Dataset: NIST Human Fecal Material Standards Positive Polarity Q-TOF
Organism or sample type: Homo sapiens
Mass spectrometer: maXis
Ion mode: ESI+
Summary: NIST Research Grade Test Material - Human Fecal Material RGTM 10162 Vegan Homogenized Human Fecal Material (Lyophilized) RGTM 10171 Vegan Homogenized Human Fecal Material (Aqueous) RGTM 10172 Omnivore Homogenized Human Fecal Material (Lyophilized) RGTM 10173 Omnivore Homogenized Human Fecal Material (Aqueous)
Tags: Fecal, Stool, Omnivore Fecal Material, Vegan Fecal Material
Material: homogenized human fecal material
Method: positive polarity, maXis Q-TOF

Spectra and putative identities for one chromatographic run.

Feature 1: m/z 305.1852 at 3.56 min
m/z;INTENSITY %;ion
81.0674;3;
84.0815;3;
91.0531;3;
93.0683;4;
95.0837;8;C7H11+
107.0477;9;C7H7O+
107.0708;3;
108.0800;8;C7H10N+
109.0831;3;
110.0688;4;
110.0975;4;
120.0794;13;C8H10N+
121.0887;8;
122.0928;3;
124.0734;15;C7H10NO+
126.0895;8;C7H12NO+
132.0796;4;
133.0619;3;
133.0982;3;
136.1097;3;
138.0897;17;C8H12NO+
156.0735;5;
161.0973;3;
162.0903;6;C10H12NO+
166.0841;6;C9H12NO2+
168.1016;4;
169.1000;3;
172.1139;4;
177.1040;3;
180.1004;100;C10H14NO2+
181.1038;14;
182.1027;3;
244.1149;4;
245.1647;7;C15H21N2O+
257.1257;5;C15H17N2O2+
258.1163;3;
Call: Composition C17H25N2O3+; not identified further.

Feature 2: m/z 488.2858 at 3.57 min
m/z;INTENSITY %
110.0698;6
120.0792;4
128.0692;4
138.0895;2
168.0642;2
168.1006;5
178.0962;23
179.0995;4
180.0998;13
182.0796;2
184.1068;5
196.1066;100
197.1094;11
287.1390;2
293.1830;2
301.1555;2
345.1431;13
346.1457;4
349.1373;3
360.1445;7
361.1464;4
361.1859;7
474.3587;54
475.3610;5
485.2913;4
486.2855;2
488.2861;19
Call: Unknown.

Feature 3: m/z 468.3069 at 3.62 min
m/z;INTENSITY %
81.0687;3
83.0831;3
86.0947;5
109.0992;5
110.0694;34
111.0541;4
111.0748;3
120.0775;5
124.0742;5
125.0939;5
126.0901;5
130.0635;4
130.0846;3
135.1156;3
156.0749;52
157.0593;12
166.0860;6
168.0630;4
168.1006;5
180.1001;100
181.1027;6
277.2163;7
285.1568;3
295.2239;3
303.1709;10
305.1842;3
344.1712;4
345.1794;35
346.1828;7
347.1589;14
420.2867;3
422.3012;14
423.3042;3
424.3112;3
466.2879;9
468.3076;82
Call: Not annotated.

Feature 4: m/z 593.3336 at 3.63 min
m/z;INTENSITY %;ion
126.0895;3;
166.0846;3;
343.1646;27;
344.1720;50;C22H22N3O+
345.1795;54;
346.1830;9;
468.2493;10;
469.2555;10;C28H37O6+
470.2648;100;
471.2681;24;
472.2701;3;
593.3337;20;C33H45N4O6+ (precursor)
Call: C33H45N4O6+; most likely C33H44N4O6 as [M+H]+. No structure assigned. Likely class: Tetrapyrroles and derivatives.
Structure candidates for C33H44N4O6 [M+H]+, most likely first: Urobilinogen, CCC1=C(C)C(Cc2[nH]c(Cc3[nH]c(CC4NC(=O)C(C)=C4CC)c(C)c3CCC(=O)O)c(CCC(=O)O)c2C)NC1=O 0.49 | CCC1=C(C)C(Cc2[nH]c(Cc3[nH]c(CC4NC(=O)C(CC)=C4C)c(C)c3CCC(=O)O)c(CCC(=O)O)c2C)NC1=O 0.03 | CCC=C(C)C(Cc1[nH]c(C=C2N=C(CC3NC(=O)C(C)=C3CC)C(C)=C2CCC(=O)O)c(CCC(=O)O)c1C)NC=O 0.03 | other 0.45

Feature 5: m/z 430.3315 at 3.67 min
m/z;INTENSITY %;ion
83.0843;1;C6H11+
95.0844;1;C7H11+
97.1006;1;C7H13+
100.0739;2;C5H10NO+
107.0492;1;C7H7O+
107.0833;3;C8H11+
119.0838;1;C9H11+
125.0943;3;C8H13O+
126.0905;2;C7H12NO+
128.0691;19;C6H10NO2+
129.0712;2;
133.0989;1;C10H13+
140.1053;2;C8H14NO+
145.0991;2;C11H13+
156.1014;2;C8H14NO2+
159.1130;1;
161.1312;6;C12H17+
162.1337;1;
166.0863;2;C9H12NO2+
168.0995;2;C9H14NO2+
180.1013;6;C10H14NO2+
193.1214;2;C12H17O2+
204.1031;1;
228.1053;2;
242.1175;1;
244.1354;3;
255.2107;3;C19H27+
273.2188;3;C19H29O+
293.2086;1;C18H29O3+
412.2177;1;
412.3203;2;C27H42NO2+
414.2292;2;
416.2474;1;
428.1867;1;
428.3003;1;
430.3314;100;C27H44NO3+ (precursor)
Call: Ion formula probably C27H44NO3+.

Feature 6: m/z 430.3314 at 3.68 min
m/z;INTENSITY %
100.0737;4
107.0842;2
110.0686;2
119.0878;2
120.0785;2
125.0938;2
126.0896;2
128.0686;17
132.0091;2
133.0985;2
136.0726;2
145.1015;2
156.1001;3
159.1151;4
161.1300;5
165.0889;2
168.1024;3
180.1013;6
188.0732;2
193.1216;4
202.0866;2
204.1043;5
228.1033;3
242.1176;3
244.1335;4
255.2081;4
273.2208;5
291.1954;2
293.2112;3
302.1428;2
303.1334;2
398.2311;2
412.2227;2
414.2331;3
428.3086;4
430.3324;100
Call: No confident match or formula.

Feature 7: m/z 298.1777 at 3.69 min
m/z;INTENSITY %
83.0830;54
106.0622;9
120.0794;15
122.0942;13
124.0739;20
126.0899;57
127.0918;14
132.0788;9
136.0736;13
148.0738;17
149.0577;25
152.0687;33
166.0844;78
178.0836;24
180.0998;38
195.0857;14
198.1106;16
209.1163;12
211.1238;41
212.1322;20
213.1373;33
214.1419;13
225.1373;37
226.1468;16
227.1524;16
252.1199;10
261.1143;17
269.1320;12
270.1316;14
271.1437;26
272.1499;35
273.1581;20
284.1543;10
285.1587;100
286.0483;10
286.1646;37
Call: No annotation.

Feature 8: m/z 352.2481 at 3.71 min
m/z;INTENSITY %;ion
83.0869;1;
108.0796;1;
119.0851;1;C9H11+
122.0594;1;C7H8NO+
122.0940;3;C8H12N+
123.0673;3;
126.0907;1;C7H12NO+
136.0756;2;C8H10NO+
147.1131;2;
148.1123;1;
150.0865;1;
157.0988;2;C12H13+
164.0503;1;
166.0854;1;C9H12NO2+
166.1198;3;C10H16NO+
179.1300;2;
180.0999;4;C10H14NO2+
182.1159;2;C10H16NO2+
183.1196;2;
188.0714;1;
192.1372;1;C12H18NO+
208.1321;2;C12H18NO2+
210.0547;1;
225.1651;1;
226.1424;3;C12H20NO3+
229.1218;1;
262.1458;1;
262.2147;4;C17H28NO+
290.2109;26;C18H28NO2+
291.2127;6;
308.2209;31;C18H30NO3+
309.2231;8;
334.2371;6;C20H32NO3+
335.2413;2;
350.2368;1;
352.2477;100;C20H34NO4+ (precursor)
Call: Composition C20H34NO4+; not identified further.

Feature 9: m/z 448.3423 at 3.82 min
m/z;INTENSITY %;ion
100.0741;3;
110.0698;8;
128.0688;16;C6H10NO2+
136.0602;3;
147.1154;2;
156.0750;7;
156.0999;8;C8H14NO2+
160.0965;4;C7H14NO3+
161.1307;7;C12H17+
180.1002;3;
255.2101;6;C19H27+
271.2025;2;
273.2211;12;C19H29O+
274.2236;3;
325.1545;8;
406.3069;5;
428.3159;29;
429.3188;10;
430.3314;100;C27H44NO3+
431.3351;33;
432.3383;5;
446.2774;5;
448.3401;3;C27H46NO4+ (precursor)
Call: Composition C27H46NO4+; not identified further. Likely class: Steroids and steroid derivatives.

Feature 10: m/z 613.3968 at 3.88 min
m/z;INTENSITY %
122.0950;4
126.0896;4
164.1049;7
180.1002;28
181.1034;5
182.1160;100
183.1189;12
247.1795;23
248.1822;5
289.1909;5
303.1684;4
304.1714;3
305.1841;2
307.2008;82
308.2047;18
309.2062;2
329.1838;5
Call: Not annotated.

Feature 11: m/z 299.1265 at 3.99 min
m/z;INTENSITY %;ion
79.0517;5;
81.0683;4;
93.0419;4;
105.0678;12;C8H9+
107.0478;100;C7H7O+
121.0627;9;C8H9O+
131.0839;5;
133.0627;62;C9H9O+
134.0673;11;
134.0926;3;
137.0574;5;
145.0642;32;C10H9O+
148.0834;5;
149.0577;6;C9H9O2+
155.0604;5;
159.0790;5;C11H11O+
169.0717;3;
172.1124;3;
200.1417;4;
206.0799;3;
207.0783;5;
214.1593;5;
226.1579;7;
228.1376;9;
243.1456;4;
245.0966;4;
248.0784;4;
256.1326;8;
263.1034;8;C18H15O2+
270.1440;5;
271.1531;24;
272.1618;14;
273.1629;5;
286.0442;4;
Call: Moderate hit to Enterolactone, O=C1OCC(Cc2cccc(O)c2)C1Cc1cccc(O)c1; C18H18O4 as [M+H]+. The formula is firmer than the structure.

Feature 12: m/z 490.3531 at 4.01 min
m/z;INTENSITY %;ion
107.0829;3;
119.0839;2;
121.0621;6;C8H9O+
133.0996;2;
135.0787;2;
145.0982;2;
147.0791;4;C10H11O+
147.1154;5;C11H15+
149.0928;2;
156.0997;3;
159.1154;4;
161.0942;6;C11H13O+
161.1309;14;C12H17+
163.1096;2;
164.1056;4;C10H14NO+
165.0895;4;C10H13O2+
178.1216;3;
180.1015;7;C10H14NO2+
255.2100;13;C19H27+
256.2108;4;
271.2012;3;
273.2201;45;C19H29O+
274.2230;8;
383.2941;28;C26H39O2+
384.2963;9;
395.2996;2;
401.3058;4;
412.3213;30;
413.3239;12;
428.3145;3;
430.3313;100;C27H44NO3+
431.3354;34;
432.3379;5;
472.3424;16;
473.3456;5;
490.3527;49;C29H48NO5+ (precursor)
Call: C29H48NO5+; most likely C29H47NO5 as [M+H]+. No structure assigned. Likely class: Steroids and steroid derivatives.
Structure candidates for C29H47NO5 [M+H]+, most likely first: CC(=O)OC1CC(CO)CNC12OC1CC3C4CCC5CC(O)CCC5(C)C4CCC3(C)C1C2C (in silico) 0.15 | CC(=O)OC1CCC2(C)C(CCC3C2CCC2(C)C3CC3OC4(NCC(CO)CC4O)C(C)C32)C1 (in silico) 0.03 | other 0.82
